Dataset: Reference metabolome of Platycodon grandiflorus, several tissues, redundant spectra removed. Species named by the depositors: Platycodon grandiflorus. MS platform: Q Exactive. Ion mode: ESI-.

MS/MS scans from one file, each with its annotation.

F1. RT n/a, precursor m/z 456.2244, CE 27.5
113.0247 <12> [C5H5O3-]; 101.0244 <9> [C4H5O3-]; 89.0245 <9> [C3H5O3-]; 85.0293 <5> [C4H5O2-]; 73.0295 <7> [C3H5O2-]; 71.0140 <14> [C3H3O2-]; 59.0139 <100> [C2H3O2-]
What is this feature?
Ion formula probably C22H34NO9-. Confidence 0.76.

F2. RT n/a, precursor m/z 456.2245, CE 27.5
235.1343 <9> [C14H19O3-]; 229.9680 <4>; 161.0455 <6> [C6H9O5-]; 119.0360 <6> [C4H7O4-]; 113.0245 <9> [C5H5O3-]; 101.0245 <12> [C4H5O3-]; 89.0246 <21> [C3H5O3-]; 73.0297 <4> [C3H5O2-]; 71.0139 <23> [C3H3O2-]; 59.0139 <100> [C2H3O2-]
Identity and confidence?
Ion formula probably C22H34NO9-. Confidence 0.76.

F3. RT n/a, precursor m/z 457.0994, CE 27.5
457.0966 <32> [C19H21O13- precursor]; 341.0876 <5> [C15H17O9-]; 338.0820 <6>; 337.0779 <80> [C12H17O11-]; 277.0563 <15> [C10H13O9-]; 193.0509 <10> [C10H9O4-]; 179.0350 <7> [C9H7O4-]; 174.0168 <7>; 163.0404 <5> [C9H7O3-]; 137.0246 <100> [C7H5O3-];
135.0454 <6> [C8H7O2-]; 133.0145 <6> [C4H5O5-]; 119.0503 <5> [C8H7O-]; 115.0041 <8> [C4H3O4-]; 113.9960 <9>; 113.0247 <6> [C5H5O3-]; 99.0090 <5> [C4H3O3-]; 93.0347 <53> [C6H5O-]; 87.0088 <5> [C3H3O3-]; 85.0298 <5> [C4H5O2-];
71.0139 <8> [C3H3O2-]; 59.0139 <8> [C2H3O2-]
What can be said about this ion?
Likely formula C19H22O13 ([M-H]-, ion C19H21O13-). Confidence 0.93.

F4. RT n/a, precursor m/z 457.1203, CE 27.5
457.1203 <4> [C16H25O15- precursor]; 341.1093 <6> [C12H21O11-]; 115.0039 <100> [C4H3O4-]; 71.0139 <35> [C3H3O2-]
Which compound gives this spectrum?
Likely formula C16H26O15 ([M-H]-, ion C16H25O15-). Confidence 0.99.
Candidates for C16H26O15 [M-H]-, with the chance of each: 0.07 O=C(O)CC(O)C(=O)OCC1OC(OC2(CO)OC(CO)C(O)C2O)C(O)C(O)C1O (in silico); 0.06 O=C(O)CC(OCC1OC(OC2(CO)OC(CO)C(O)C2O)C(O)C(O)C1O)C(=O)O (in silico); 0.06 O=C(O)CC(O)C(=O)OCC1(OC2OC(CO)C(O)C(O)C2O)OC(CO)C(O)C1O; 0.81 something else

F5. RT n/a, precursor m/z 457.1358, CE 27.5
105.0195 <100> [C3H5O4-]; 101.0246 <6> [C4H5O3-]; 89.0246 <5> [C3H5O3-]; 73.0296 <5> [C3H5O2-]; 72.9932 <6> [C2HO3-]; 71.0139 <8> [C3H3O2-]; 59.0139 <41> [C2H3O2-]
Which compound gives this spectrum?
Ion formula probably C20H25O12-. Confidence 0.70.
Candidates for C20H26O12 [M-H]-, with the chance of each: 0.11 O=C1OC(CCc2ccccc2)(C(O)CO)C(OO)=C1OC1OC(CO)C(O)C(O)C1O; 0.07 O=C1OC(CCc2ccccc2)(C(O)COO)C(O)=C1OC1OC(CO)C(O)C(O)C1O; 0.82 something else

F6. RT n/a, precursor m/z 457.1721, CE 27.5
355.1042 <13> [C16H19O9-]; 320.3418 <5>; 295.0827 <8> [C14H15O7-]; 291.9994 <5>; 249.1139 <7> [C14H17O4-]; 231.1027 <12> [C14H15O3-]; 193.0510 <100> [C10H9O4-]; 191.1019 <5>; 191.0562 <5> [C7H11O6-]; 178.0272 <28> [C9H6O4-•];
169.1558 <5>; 161.0461 <12> [C6H9O5-]; 154.9997 <6>; 149.0613 <11> [C9H9O2-]; 143.0716 <21> [C7H11O3-]; 137.0246 <6> [C7H5O3-]; 135.0450 <20> [C8H7O2-]; 134.0376 <39> [C8H6O2-•]; 128.0354 <8>; 126.9195 <5>;
121.0296 <7> [C7H5O2-]; 119.0350 <7> [C4H7O4-]; 117.0348 <6> [C8H5O-]; 115.0763 <5> [C6H11O2-]; 113.0249 <7> [C5H5O3-]; 107.0502 <26> [C7H7O-]; 105.0347 <64> [C7H5O-]; 101.0244 <12> [C4H5O3-]; 89.0393 <5> [C7H5-]; 89.0244 <11> [C3H5O3-];
85.0296 <7> [C4H5O2-]; 82.9326 <5>; 75.0092 <5> [C2H3O3-]; 73.0296 <6> [C3H5O2-]; 71.0138 <19> [C3H3O2-]; 59.0137 <14> [C2H3O2-]
Identity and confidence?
Ion formula probably C21H29O11-. Confidence 0.84.

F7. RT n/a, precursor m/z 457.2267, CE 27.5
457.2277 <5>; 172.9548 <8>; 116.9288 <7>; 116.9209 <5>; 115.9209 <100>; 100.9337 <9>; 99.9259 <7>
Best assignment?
Unassigned.

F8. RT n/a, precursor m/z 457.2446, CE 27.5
415.2336 <5>; 113.0247 <11> [C5H5O3-]; 101.0245 <8> [C4H5O3-]; 89.0246 <7> [C3H5O3-]; 85.0296 <5> [C4H5O2-]; 73.0295 <4> [C3H5O2-]; 71.0138 <14> [C3H3O2-]; 59.0139 <100> [C2H3O2-]
Best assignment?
Level 3: related to the [M+HCOO]- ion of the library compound, CC1=CC2C(CC1OC1OC(CO)C(O)C(O)C1O)C(C)CC(=O)C2C(C)C, with +CH2 (+14.0157 Da). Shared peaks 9, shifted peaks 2. Formula C22H36O7, [M+HCOO]-. Reads as one more CH2 (methylated form or homolog).

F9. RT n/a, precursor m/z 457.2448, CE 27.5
415.2354 <5>; 397.2238 <6> [C21H33O7- (C2H4O2 lost)]; 113.0247 <17> [C5H5O3-]; 101.0246 <8> [C4H5O3-]; 89.0246 <11> [C3H5O3-]; 85.0296 <5> [C4H5O2-]; 73.0295 <5> [C3H5O2-]; 71.0139 <16> [C3H3O2-]; 69.0716 <6>; 59.0138 <100> [C2H3O2-]
What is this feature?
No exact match. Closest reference: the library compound, CC1=CC2C(CC1OC1OC(CO)C(O)C(O)C1O)C(C)CC(=O)C2C(C)C ([M+HCOO]- 443.2287), shifted by +14.0157 (+CH2). (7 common, 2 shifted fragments) Likely C22H36O7, observed as [M+HCOO]-. Likely change: one more CH2 (methylated form or homolog). Treat the relationship as a lead only.

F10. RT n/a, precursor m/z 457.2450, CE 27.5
415.2358 <5> [C21H35O8- (C2H2O lost)]; 161.0456 <8> [C6H9O5-]; 119.0350 <7> [C4H7O4-]; 113.0246 <17> [C5H5O3-]; 101.0245 <33> [C4H5O3-]; 89.0246 <17> [C3H5O3-]; 85.0296 <6> [C4H5O2-]; 83.0140 <9> [C4H3O2-]; 73.0296 <34> [C3H5O2-]; 71.0139 <40> [C3H3O2-];
59.0139 <100> [C2H3O2-]
Which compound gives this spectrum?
Likely formula C23H38O9 ([M-H]-, ion C23H37O9-). Confidence 0.79.

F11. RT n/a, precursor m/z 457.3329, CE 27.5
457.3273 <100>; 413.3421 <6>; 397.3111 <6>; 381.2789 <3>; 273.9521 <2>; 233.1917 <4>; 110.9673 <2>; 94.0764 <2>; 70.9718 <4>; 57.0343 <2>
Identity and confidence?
No annotation.

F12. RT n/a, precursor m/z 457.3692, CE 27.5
457.3693 <100> [C30H49O3- precursor]; 440.3628 <2>; 439.3585 <15> [C30H47O2- (H2O lost)]; 384.3343 <1>; 383.3320 <8> [C27H43O- (C3H6O2 lost)]; 368.3069 <1>; 367.3008 <7> [C26H39O- (C4H10O2 lost)]; 351.2695 <1>; 85.0660 <1> [C5H9O-]; 71.0138 <2> [C3H3O2-]
Identity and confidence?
Composition C30H49O3-; not identified further. Confidence 1.00.

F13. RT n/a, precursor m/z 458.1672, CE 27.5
180.0747 <6>; 179.0715 <100> [C10H11O3-]; 164.0479 <18> [C9H8O3-•]; 161.0609 <11> [C10H9O2-]; 146.0373 <32> [C9H6O2-•]
What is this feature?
Composition C20H28NO11-; not identified further. Confidence 0.90.

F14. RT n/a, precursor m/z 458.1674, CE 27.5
61.9884 <100>; 59.0139 <11> [C2H3O2-]
Which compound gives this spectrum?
The ion is best explained as C20H28NO11-.

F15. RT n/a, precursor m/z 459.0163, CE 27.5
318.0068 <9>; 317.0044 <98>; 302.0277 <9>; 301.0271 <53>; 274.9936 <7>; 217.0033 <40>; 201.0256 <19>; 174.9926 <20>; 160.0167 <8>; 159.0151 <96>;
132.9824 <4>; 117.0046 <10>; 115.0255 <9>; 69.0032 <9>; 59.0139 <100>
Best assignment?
No annotation.

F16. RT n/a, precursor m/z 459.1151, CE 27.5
459.1131 <33> [C19H23O13- precursor]; 371.0444 <5>; 341.0878 <27> [C15H17O9-]; 323.0773 <37> [C15H15O8-]; 297.0608 <4>; 208.9917 <5>; 179.0352 <91> [C9H7O4-]; 161.0246 <48> [C9H5O3-]; 154.9992 <7>; 135.0450 <100> [C8H7O2-];
135.0298 <67> [C4H7O5-]; 133.0296 <6> [C8H5O2-]; 128.0354 <5>; 101.0247 <4> [C4H5O3-]; 89.0246 <8> [C3H5O3-]; 75.0088 <22> [C2H3O3-]; 71.0139 <9> [C3H3O2-]; 59.0138 <14> [C2H3O2-]
Annotation?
Likely formula C19H24O13 ([M-H]-, ion C19H23O13-). Confidence 0.99.

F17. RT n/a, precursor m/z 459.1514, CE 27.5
303.1454 <14> [C14H23O7-]; 154.9988 <100>; 83.0140 <9> [C4H3O2-]; 59.0139 <13> [C2H3O2-]; 55.0188 <20> [C3H3O-]
Identity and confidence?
Likely formula C20H28O12 ([M-H]-, ion C20H27O12-). Confidence 0.96.

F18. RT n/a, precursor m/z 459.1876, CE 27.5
59.0139 <100> [C2H3O2-]
What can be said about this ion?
Composition C21H31O11-; not identified further. Confidence 0.99.
